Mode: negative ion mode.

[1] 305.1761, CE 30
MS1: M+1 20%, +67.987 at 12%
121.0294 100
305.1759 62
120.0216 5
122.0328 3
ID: C18H25O4-; most likely C18H26O4 as [M-H]-. No structure assigned. Confidence 0.98. Retention time: 14.2 min.
Ranked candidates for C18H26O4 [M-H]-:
4-(8-methylnonoxycarbonyl)benzoic acid, CC(C)CCCCCCCOC(=O)c1ccc(C(=O)O)cc1 0.10
4-(2-propylheptoxycarbonyl)benzoic acid, CCCCCC(CCC)COC(=O)c1ccc(C(=O)O)cc1 0.05
none of these 0.85

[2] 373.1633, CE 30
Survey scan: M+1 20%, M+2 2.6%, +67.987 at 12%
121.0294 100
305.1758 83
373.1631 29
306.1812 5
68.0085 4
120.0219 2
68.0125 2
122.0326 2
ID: C19H26NaO6-; most likely C18H26O4 as [M-H+HCOONa]-. No structure assigned. This ion alone may not settle the call. Confidence 0.91. Retention time: 14.2 min.

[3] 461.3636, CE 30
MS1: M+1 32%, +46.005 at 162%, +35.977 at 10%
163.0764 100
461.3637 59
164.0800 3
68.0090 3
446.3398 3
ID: Composition C29H49O4-; not identified further. Likely class: Prenol lipids. Confidence 1.00. Retention time: 14.2 min.

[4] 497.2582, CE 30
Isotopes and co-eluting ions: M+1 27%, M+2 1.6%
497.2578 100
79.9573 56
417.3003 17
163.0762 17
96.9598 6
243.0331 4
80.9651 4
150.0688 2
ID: C26H41O7S-; most likely C26H42O7S as [M-H]-. No structure assigned. Confidence 1.00. Retention time: 14.3 min.
Ranked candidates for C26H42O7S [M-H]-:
Cc1c(C)c2c(c(C)c1OS(=O)(=O)O)CCC(C)(CCCC(C)CCCC(C)CCC(=O)O)O2 (in silico) 0.21
none of these 0.79

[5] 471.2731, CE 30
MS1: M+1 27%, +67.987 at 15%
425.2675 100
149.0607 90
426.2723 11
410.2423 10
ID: Composition C26H40NaO6-; not identified further. This ion alone may not settle the call. Confidence 0.91. Retention time: 14.3 min.

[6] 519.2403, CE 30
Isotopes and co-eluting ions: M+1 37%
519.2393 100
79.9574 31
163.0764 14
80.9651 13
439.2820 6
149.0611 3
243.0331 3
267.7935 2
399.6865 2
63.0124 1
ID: C26H40NaO7S-; most likely C26H42O7S as [M+Na-2H]-. No structure assigned. This ion alone may not settle the call. Confidence 0.92. Retention time: 14.3 min.

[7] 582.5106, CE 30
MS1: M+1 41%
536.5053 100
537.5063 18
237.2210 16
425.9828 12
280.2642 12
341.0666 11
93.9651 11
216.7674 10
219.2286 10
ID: Peaks explained: 536.5053 C34H66NO3-, 280.2642 C18H34NO-. Composition C35H68NO5-; not identified further. Likely class: Sphingolipids. Confidence 1.00. Retention time: 14.4 min.

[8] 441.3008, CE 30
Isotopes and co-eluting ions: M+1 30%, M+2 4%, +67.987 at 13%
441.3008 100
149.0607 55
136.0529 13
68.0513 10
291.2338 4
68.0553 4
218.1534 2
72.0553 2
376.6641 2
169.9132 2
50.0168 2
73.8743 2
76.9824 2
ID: C28H41O4-; most likely C28H42O4 as [M-H]-. No structure assigned. Confidence 0.96. Retention time: 14.5 min.
Ranked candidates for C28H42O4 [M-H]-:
atomaric acid, COc1cc(C)c(O)c(CC2(C)C(C)CCC3(C)C(CCC(=O)O)C(=C(C)C)CCC23)c1 0.21
CC(=CCCC(C)=CCCC1(C)CCc2c(C)c(O)cc(C)c2O1)CCC=C(CO)CO 0.06
CC(=CCCC1(C)CCc2c(C)c(O)cc(C)c2O1)CCC=C(C)CCCC(C)C(=O)O 0.04
CC(=CCCC(C)=CCCC1(C)CCc2cc(O)c(C)c(C)c2O1)CCC=C(CO)CO 0.04
none of these 0.65

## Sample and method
MS platform: Thermo Scientific Q Exactive Plus
